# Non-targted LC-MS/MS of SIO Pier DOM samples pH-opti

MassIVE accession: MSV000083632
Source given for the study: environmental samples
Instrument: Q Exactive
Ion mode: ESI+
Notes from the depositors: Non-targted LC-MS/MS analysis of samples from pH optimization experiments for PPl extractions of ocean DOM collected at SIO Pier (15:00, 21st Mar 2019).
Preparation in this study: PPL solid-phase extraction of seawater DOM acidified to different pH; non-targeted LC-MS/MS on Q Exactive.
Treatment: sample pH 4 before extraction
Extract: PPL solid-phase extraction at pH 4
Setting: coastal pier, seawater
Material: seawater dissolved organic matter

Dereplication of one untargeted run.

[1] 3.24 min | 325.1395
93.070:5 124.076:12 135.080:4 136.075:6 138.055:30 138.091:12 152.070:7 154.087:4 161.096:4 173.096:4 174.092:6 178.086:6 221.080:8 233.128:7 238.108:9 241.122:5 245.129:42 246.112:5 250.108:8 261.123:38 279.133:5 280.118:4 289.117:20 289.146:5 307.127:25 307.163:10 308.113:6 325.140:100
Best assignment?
Composition C15H21N2O6+; not identified further.
Peak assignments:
  325.140 C15H21N2O6+ (precursor)
  308.113 C15H18NO6+ (NH3 lost)
  280.118 C14H18NO5+ (CH3NO lost)
  261.123 C14H17N2O3+ (CH2O2 + H2O lost)
  250.108 C13H16NO4+ (C2H5NO2 lost)
  246.112 C14H16NO3+ (CH5NO3 lost)
  245.129 C14H17N2O2+ (CH4O4 lost)
  238.108 C12H16NO4+ (C3H5NO2 lost)
  233.128 C13H17N2O2+ (C2H4O4 lost)
  221.080 C12H13O4+
  178.086 C10H12NO2+
  174.092 C11H12NO+
  173.096 C12H13O+
  161.096 C11H13O+
  154.087 C8H12NO2+
  152.070 C8H10NO2+
  138.091 C8H12NO+
  138.055 C7H8NO2+
  136.075 C8H10NO+
  135.080 C9H11O+
  124.076 C7H10NO+
  93.070 C7H9+

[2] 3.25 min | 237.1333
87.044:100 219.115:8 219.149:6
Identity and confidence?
Likely formula C10H20O6 ([M+H]+, ion C10H21O6+).
Peak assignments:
  87.044 C4H7O2+
Candidates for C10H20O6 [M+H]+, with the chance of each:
  2-[2-[2-(2-hydroxyethoxy)ethoxy]ethoxy]ethyl acetate, CC(=O)OCCOCCOCCOCCO (in silico): 0.18
  other: 0.82

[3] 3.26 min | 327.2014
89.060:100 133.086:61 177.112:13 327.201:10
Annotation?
Composition C14H31O8+; not identified further. Likely class: Organooxygen compounds.
Peak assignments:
  327.201 C14H31O8+ (precursor)
  177.112 C8H17O4+
  133.086 C6H13O3+
  89.060 C4H9O2+

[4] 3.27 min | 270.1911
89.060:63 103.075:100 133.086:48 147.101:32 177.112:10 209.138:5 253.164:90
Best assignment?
2,5,8,11,14-Pentaoxahexadecan-16-ol, COCCOCCOCCOCCOCCO; C11H24O6, [M+NH4]+. No standard was run. Likely class: Organooxygen compounds.
Peak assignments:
  253.164 C11H25O6+ (NH3 lost)
  209.138 C9H21O5+ (C2H7NO lost)
  177.112 C8H17O4+ (C3H11NO2 lost)
  147.101 C7H15O3+ (piece *CCOCCOCCOC)
  133.086 C6H13O3+
  103.075 C5H11O2+ (piece *CCOCCOC)
  89.060 C4H9O2+
Candidates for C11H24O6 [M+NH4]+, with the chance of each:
  2,5,8,11,14-Pentaoxahexadecan-16-ol, COCCOCCOCCOCCOCCO: 0.95
  other: 0.05

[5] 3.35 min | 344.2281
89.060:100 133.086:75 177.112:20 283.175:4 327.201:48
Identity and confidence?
heptaethylene glycol, OCCOCCOCCOCCOCCOCCOCCO; C14H30O8, [M+NH4]+. No standard was run. Likely class: Organooxygen compounds.
Peak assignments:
  327.201 C14H31O8+ (NH3 lost)
  283.175 C12H27O7+ (piece *OCCOCCOCCOCCOCCOCCO)
  177.112 C8H17O4+ (piece *CCOCCOCCOCCO)
  133.086 C6H13O3+ (piece *CCOCCOCCO)
  89.060 C4H9O2+ (piece *CCOCCO)
Candidates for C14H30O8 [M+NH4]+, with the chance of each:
  heptaethylene glycol, OCCOCCOCCOCCOCCOCCOCCO: 0.96
  other: 0.04

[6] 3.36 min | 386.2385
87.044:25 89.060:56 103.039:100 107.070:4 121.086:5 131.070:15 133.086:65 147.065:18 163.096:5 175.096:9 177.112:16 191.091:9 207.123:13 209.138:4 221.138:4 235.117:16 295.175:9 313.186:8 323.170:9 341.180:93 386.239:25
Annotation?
Likely formula C16H32O9 ([M+NH4]+, ion C16H36NO9+).
Peak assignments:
  386.239 C16H36NO9+ (precursor)
  341.180 C14H29O9+ (C2H7N lost)
  323.170 C14H27O8+ (C2H9NO lost)
  313.186 C13H29O8+ (C3H7NO lost)
  295.175 C13H27O7+ (C3H9NO2 lost)
  221.138 C10H21O5+
  209.138 C9H21O5+
  207.123 C9H19O5+
  191.091 C8H15O5+
  177.112 C8H17O4+
  175.096 C8H15O4+
  163.096 C7H15O4+
  147.065 C6H11O4+
  133.086 C6H13O3+
  131.070 C6H11O3+
  121.086 C5H13O3+
  107.070 C4H11O3+
  103.039 C4H7O3+
  89.060 C4H9O2+
  87.044 C4H7O2+
Candidates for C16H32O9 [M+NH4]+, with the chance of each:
  CCOC(=O)COCCOCCOCCOCCOCCOCCO: 0.14
  other: 0.86

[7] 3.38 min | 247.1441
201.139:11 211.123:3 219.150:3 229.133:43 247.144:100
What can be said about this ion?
Composition C14H19N2O2+; not identified further.
Peak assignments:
  247.144 C14H19N2O2+ (precursor)
  229.133 C14H17N2O+ (H2O lost)
  219.150 C13H19N2O+ (CO lost)
  211.123 C14H15N2+ (2 H2O lost)
  201.139 C13H17N2+ (CH2O2 lost)

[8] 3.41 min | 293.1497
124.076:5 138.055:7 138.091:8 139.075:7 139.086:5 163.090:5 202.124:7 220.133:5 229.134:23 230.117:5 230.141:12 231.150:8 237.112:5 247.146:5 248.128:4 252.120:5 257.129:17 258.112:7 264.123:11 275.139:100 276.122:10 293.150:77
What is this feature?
Composition C15H21N2O4+; not identified further.
Peak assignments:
  293.150 C15H21N2O4+ (precursor)
  276.122 C15H18NO4+ (NH3 lost)
  275.139 C15H19N2O3+ (H2O lost)
  264.123 C14H18NO4+ (CH3N lost)
  258.112 C15H16NO3+ (H2O + NH3 lost)
  257.129 C15H17N2O2+ (2 H2O lost)
  248.128 C14H18NO3+ (CH3NO lost)
  237.112 C13H17O4+ (C2H4N2 lost)
  231.150 C14H19N2O+ (CH2O3 lost)
  230.141 C14H18N2O+•
  230.117 C14H16NO2+ (CH5NO2 lost)
  229.134 C14H17N2O+ (CH2O2 + H2O lost)
  220.133 C13H18NO2+ (C2H3NO2 lost)
  202.124 C13H16NO+ (C2H5NO3 lost)
  139.086 C7H11N2O+
  139.075 C8H11O2+
  138.091 C8H12NO+
  138.055 C7H8NO2+
  124.076 C7H10NO+
Candidates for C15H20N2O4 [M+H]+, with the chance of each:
  Epiderstatin, CC1CC(C)C(O)=NC1=CC(=O)CC1CC(=O)N=C(O)C1: 0.09
  CC1CC(C)C(O)=C(C(=N)CC2CC(=O)NC(=O)C2)C1=O: 0.03
  other: 0.88

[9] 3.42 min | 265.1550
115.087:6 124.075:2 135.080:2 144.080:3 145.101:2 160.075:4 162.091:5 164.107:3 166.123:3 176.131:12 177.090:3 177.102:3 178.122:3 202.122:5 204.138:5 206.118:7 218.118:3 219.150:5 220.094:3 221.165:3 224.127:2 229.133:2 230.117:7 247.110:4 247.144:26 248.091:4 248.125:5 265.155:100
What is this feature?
Composition C14H21N2O3+; not identified further.
Peak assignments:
  265.155 C14H21N2O3+ (precursor)
  247.144 C14H19N2O2+ (H2O lost)
  230.117 C14H16NO2+ (H2O + NH3 lost)
  229.133 C14H17N2O+ (2 H2O lost)
  224.127 C12H18NO3+ (C2H3N lost)
  221.165 C13H21N2O+ (CO2 lost)
  218.118 C13H16NO2+ (CH5NO lost)
  206.118 C12H16NO2+ (C2H5NO lost)
  204.138 C13H18NO+ (CH3NO2 lost)
  202.122 C13H16NO+ (CH5NO2 lost)
  178.122 C11H16NO+ (C3H5NO2 lost)
  177.102 C10H13N2O+ (C4H8O2 lost)
  177.090 C11H13O2+ (C3H8N2O lost)
  176.131 C11H16N2+•
  166.123 C10H16NO+ (C4H5NO2 lost)
  164.107 C10H14NO+
  162.091 C10H12NO+
  160.075 C10H10NO+
  145.101 C11H13+
  144.080 C10H10N+
  135.080 C9H11O+
  124.075 C7H10NO+
  115.087 C5H11N2O+

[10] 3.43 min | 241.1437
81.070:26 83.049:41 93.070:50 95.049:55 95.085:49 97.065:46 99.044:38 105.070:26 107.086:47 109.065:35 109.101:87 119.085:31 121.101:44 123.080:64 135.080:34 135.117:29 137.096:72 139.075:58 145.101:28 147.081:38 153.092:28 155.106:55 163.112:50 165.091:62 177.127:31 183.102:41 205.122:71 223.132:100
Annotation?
Likely formula C13H20O4 ([M+H]+, ion C13H21O4+).
Peak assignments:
  223.132 C13H19O3+ (H2O lost)
  205.122 C13H17O2+ (2 H2O lost)
  183.102 C10H15O3+ (C3H6O lost)
  177.127 C12H17O+ (CH2O2 + H2O lost)
  165.091 C10H13O2+ (C3H8O2 lost)
  163.112 C11H15O+ (C2H6O3 lost)
  155.106 C9H15O2+ (C4H6O2 lost)
  153.092 C9H13O2+ (C4H8O2 lost)
  147.081 C10H11O+ (C3H10O3 lost)
  145.101 C11H13+ (C2H8O4 lost)
  139.075 C8H11O2+
  137.096 C9H13O+
  135.117 C10H15+
  135.080 C9H11O+
  123.080 C8H11O+
  121.101 C9H13+
  119.085 C9H11+
  109.101 C8H13+
  109.065 C7H9O+
  107.086 C8H11+
  105.070 C8H9+
  99.044 C5H7O2+
  97.065 C6H9O+
  95.085 C7H11+
  95.049 C6H7O+
  93.070 C7H9+
  83.049 C5H7O+
  81.070 C6H9+

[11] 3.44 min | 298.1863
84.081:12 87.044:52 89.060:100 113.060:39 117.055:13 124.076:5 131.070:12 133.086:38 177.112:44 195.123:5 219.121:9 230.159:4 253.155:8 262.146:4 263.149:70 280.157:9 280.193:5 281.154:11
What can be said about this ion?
Likely formula C12H24O7 ([M+NH4]+, ion C12H28NO7+). Likely class: Organooxygen compounds.
Peak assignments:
  263.149 C12H23O6+ (H2O + NH3 lost)
  195.123 C8H19O5+
  177.112 C8H17O4+
  133.086 C6H13O3+
  131.070 C6H11O3+
  117.055 C5H9O3+
  113.060 C6H9O2+
  89.060 C4H9O2+
  87.044 C4H7O2+
Candidates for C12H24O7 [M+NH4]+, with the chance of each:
  O=CCOCCOCCOCCOCCOCCO: 0.15
  1,4,7,10,13,16-hexaoxacyclooctadecan-2-ol, OC1COCCOCCOCCOCCOCCO1: 0.08
  1,4,7,10,13-pentaoxacycloheptadecane-15,16-diol, OC1COCCOCCOCCOCCOCC1O: 0.07
  O=C(CCCO)OCCOCCOCCOCCO (in silico): 0.06
  other: 0.64

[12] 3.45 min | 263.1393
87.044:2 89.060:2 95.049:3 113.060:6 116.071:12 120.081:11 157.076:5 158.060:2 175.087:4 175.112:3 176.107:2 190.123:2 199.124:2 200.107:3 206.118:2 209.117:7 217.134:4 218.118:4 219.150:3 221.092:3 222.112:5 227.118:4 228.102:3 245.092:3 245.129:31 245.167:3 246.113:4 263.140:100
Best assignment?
Best ion formula, uncertain: C14H19N2O3+.
Peak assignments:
  263.140 C14H19N2O3+ (precursor)
  246.113 C14H16NO3+ (NH3 lost)
  245.129 C14H17N2O2+ (H2O lost)
  228.102 C14H14NO2+ (H2O + NH3 lost)
  227.118 C14H15N2O+ (2 H2O lost)
  222.112 C12H16NO3+ (C2H3N lost)
  221.092 C11H13N2O3+ (C3H6 lost)
  219.150 C13H19N2O+ (CO2 lost)
  218.118 C13H16NO2+ (CH3NO lost)
  217.134 C13H17N2O+ (CH2O2 lost)
  209.117 C12H17O3+ (C2H2N2 lost)
  206.118 C12H16NO2+ (C2H3NO lost)
  200.107 C13H14NO+ (CH5NO2 lost)
  199.124 C13H15N2+ (CH2O2 + H2O lost)
  190.123 C12H16NO+ (C2H3NO2 lost)
  176.107 C11H14NO+ (C3H5NO2 lost)
  175.112 C12H15O+ (C2H4N2O2 lost)
  175.087 C10H11N2O+ (C4H8O2 lost)
  158.060 C10H8NO+
  157.076 C10H9N2+
  120.081 C8H10N+
  116.071 C5H10NO2+
  113.060 C6H9O2+
  95.049 C6H7O+
  87.044 C4H7O2+

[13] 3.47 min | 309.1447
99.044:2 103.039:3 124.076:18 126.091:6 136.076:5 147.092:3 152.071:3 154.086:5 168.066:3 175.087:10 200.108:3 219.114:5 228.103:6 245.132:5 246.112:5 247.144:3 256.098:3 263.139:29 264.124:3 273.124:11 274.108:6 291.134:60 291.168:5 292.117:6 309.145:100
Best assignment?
Composition C15H21N2O5+; not identified further.
Peak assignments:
  309.145 C15H21N2O5+ (precursor)
  292.117 C15H18NO5+ (NH3 lost)
  291.134 C15H19N2O4+ (H2O lost)
  274.108 C15H16NO4+ (H2O + NH3 lost)
  273.124 C15H17N2O3+ (2 H2O lost)
  263.139 C14H19N2O3+ (CH2O2 lost)
  256.098 C15H14NO3+ (2 H2O + NH3 lost)
  247.144 C14H19N2O2+ (CH2O3 lost)
  246.112 C14H16NO3+ (CH5NO2 lost)
  228.103 C14H14NO2+ (CH7NO3 lost)
  219.114 C12H15N2O2+ (C3H6O3 lost)
  200.108 C13H14NO+
  175.087 C10H11N2O+
  154.086 C8H12NO2+
  152.071 C8H10NO2+
  147.092 C9H11N2+
  136.076 C8H10NO+
  126.091 C7H12NO+
  124.076 C7H10NO+
  103.039 C4H7O3+
  99.044 C5H7O2+

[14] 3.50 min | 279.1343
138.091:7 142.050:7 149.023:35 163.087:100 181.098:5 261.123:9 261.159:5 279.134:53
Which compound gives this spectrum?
Best ion formula, uncertain: C14H19N2O4+.
Peak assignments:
  279.134 C14H19N2O4+ (precursor)
  261.123 C14H17N2O3+ (H2O lost)
  181.098 C9H13N2O2+ (C5H6O2 lost)
  163.087 C9H11N2O+
  149.023 C8H5O3+
  142.050 C6H8NO3+
  138.091 C8H12NO+

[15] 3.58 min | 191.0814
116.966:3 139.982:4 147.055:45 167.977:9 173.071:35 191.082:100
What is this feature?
Composition C10H11N2O2+; not identified further.
Peak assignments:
  191.082 C10H11N2O2+ (precursor)
  173.071 C10H9N2O+ (H2O lost)
  147.055 C8H7N2O+ (C2H4O lost)
Candidates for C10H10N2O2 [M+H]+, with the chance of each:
  3-(2-Hydroxyethyl)quinazolin-4(3H)-one, O=c1c2ccccc2ncn1CCO: 0.10
  other: 0.90

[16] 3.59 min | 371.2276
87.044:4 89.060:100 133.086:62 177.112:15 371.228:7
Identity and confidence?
Composition C16H35O9+; not identified further. Likely class: Organooxygen compounds.
Peak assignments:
  371.228 C16H35O9+ (precursor)
  177.112 C8H17O4+
  133.086 C6H13O3+
  89.060 C4H9O2+
  87.044 C4H7O2+

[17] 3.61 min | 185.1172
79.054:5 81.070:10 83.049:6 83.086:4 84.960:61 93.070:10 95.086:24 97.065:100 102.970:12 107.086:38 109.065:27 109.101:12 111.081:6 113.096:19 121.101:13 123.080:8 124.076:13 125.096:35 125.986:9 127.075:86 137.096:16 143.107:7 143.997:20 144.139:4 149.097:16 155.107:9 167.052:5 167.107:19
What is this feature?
Composition C10H17O3+; not identified further.
Peak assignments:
  167.107 C10H15O2+ (H2O lost)
  155.107 C9H15O2+ (CH2O lost)
  149.097 C10H13O+ (2 H2O lost)
  143.107 C8H15O2+ (C2H2O lost)
  137.096 C9H13O+ (CH4O2 lost)
  127.075 C7H11O2+ (C3H6O lost)
  125.096 C8H13O+ (C2H4O2 lost)
  123.080 C8H11O+ (C2H6O2 lost)
  121.101 C9H13+ (CH2O2 + H2O lost)
  113.096 C7H13O+ (C3H4O2 lost)
  111.081 C7H11O+ (C3H6O2 lost)
  109.101 C8H13+ (C2H4O3 lost)
  109.065 C7H9O+ (C3H8O2 lost)
  107.086 C8H11+ (C2H6O3 lost)
  97.065 C6H9O+ (C4H8O2 lost)
  95.086 C7H11+ (C3H6O3 lost)
  93.070 C7H9+ (C3H8O3 lost)
  83.086 C6H11+
  83.049 C5H7O+
  81.070 C6H9+
  79.054 C6H7+

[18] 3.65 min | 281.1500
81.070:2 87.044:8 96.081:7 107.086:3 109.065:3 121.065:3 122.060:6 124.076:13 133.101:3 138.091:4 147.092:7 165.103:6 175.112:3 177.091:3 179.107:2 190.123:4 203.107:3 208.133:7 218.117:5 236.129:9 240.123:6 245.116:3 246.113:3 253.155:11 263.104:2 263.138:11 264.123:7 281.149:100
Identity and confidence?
Composition C14H21N2O4+; not identified further.
Peak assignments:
  281.149 C14H21N2O4+ (precursor)
  264.123 C14H18NO4+ (NH3 lost)
  253.155 C13H21N2O3+ (CO lost)
  240.123 C12H18NO4+ (C2H3N lost)
  236.129 C13H18NO3+ (CH3NO lost)
  218.117 C13H16NO2+ (CH5NO2 lost)
  208.133 C12H18NO2+ (C2H3NO2 lost)
  203.107 C13H15O2+ (CH6N2O2 lost)
  190.123 C12H16NO+ (C2H5NO3 lost)
  179.107 C11H15O2+
  177.091 C11H13O2+
  175.112 C12H15O+
  165.103 C9H13N2O+
  147.092 C9H11N2+
  138.091 C8H12NO+
  133.101 C10H13+
  124.076 C7H10NO+
  122.060 C7H8NO+
  121.065 C8H9O+
  109.065 C7H9O+
  107.086 C8H11+
  96.081 C6H10N+
  87.044 C4H7O2+
  81.070 C6H9+

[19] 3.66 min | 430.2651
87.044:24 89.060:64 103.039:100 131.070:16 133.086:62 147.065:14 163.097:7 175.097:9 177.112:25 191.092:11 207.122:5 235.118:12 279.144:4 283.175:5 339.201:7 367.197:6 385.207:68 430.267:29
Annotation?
Likely formula C18H36O10 ([M+NH4]+, ion C18H40NO10+).
Peak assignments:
  430.267 C18H40NO10+ (precursor)
  385.207 C16H33O10+ (C2H7N lost)
  339.201 C15H31O8+ (C3H9NO2 lost)
  283.175 C12H27O7+
  235.118 C10H19O6+
  207.122 C9H19O5+
  191.092 C8H15O5+
  177.112 C8H17O4+
  175.097 C8H15O4+
  163.097 C7H15O4+
  147.065 C6H11O4+
  133.086 C6H13O3+
  131.070 C6H11O3+
  103.039 C4H7O3+
  89.060 C4H9O2+
  87.044 C4H7O2+
Candidates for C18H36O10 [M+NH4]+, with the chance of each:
  CCOC(=O)COCCOCCOCCOCCOCCOCCOCCO: 0.35
  COC(=O)CCOCCOCCOCCOCCOCCOCCOCCO: 0.13
  other: 0.52

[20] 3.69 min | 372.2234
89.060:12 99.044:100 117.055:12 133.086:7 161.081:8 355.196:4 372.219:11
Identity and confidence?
Likely formula C15H30O9 ([M+NH4]+, ion C15H34NO9+). Likely class: Carboxylic acids and derivatives.
Peak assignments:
  372.219 C15H34NO9+ (precursor)
  355.196 C15H31O9+ (NH3 lost)
  161.081 C7H13O4+
  133.086 C6H13O3+
  117.055 C5H9O3+
  99.044 C5H7O2+
  89.060 C4H9O2+

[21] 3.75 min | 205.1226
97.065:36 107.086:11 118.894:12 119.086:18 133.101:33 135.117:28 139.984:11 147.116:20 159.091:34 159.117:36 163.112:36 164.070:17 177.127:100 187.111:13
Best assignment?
Composition C13H17O2+; not identified further.
Peak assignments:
  187.111 C13H15O+ (H2O lost)
  177.127 C12H17O+ (CO lost)
  163.112 C11H15O+ (C2H2O lost)
  159.117 C12H15+ (CH2O2 lost)
  147.116 C11H15+ (C2H2O2 lost)
  135.117 C10H15+ (C3H2O2 lost)
  133.101 C10H13+ (C3H4O2 lost)
  119.086 C9H11+ (C4H6O2 lost)
  107.086 C8H11+ (C5H6O2 lost)
  97.065 C6H9O+

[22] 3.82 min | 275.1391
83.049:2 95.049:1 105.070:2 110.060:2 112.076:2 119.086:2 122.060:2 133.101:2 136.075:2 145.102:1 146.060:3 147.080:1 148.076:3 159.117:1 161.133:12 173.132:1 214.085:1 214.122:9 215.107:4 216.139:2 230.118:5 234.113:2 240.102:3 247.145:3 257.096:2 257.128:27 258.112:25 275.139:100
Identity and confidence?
Composition C15H19N2O3+; not identified further.
Peak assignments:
  275.139 C15H19N2O3+ (precursor)
  258.112 C15H16NO3+ (NH3 lost)
  257.128 C15H17N2O2+ (H2O lost)
  247.145 C14H19N2O2+ (CO lost)
  240.102 C15H14NO2+ (H2O + NH3 lost)
  234.113 C13H16NO3+ (C2H3N lost)
  230.118 C14H16NO2+ (CH3NO lost)
  216.139 C14H18NO+ (CHNO2 lost)
  215.107 C14H15O2+ (CH4N2O lost)
  214.122 C14H16NO+ (CH3NO2 lost)
  173.132 C13H17+
  161.133 C12H17+
  159.117 C12H15+
  148.076 C9H10NO+
  147.080 C10H11O+
  146.060 C9H8NO+
  145.102 C11H13+
  136.075 C8H10NO+
  133.101 C10H13+
  122.060 C7H8NO+
  119.086 C9H11+
  112.076 C6H10NO+
  110.060 C6H8NO+
  105.070 C8H9+
  95.049 C6H7O+
  83.049 C5H7O+
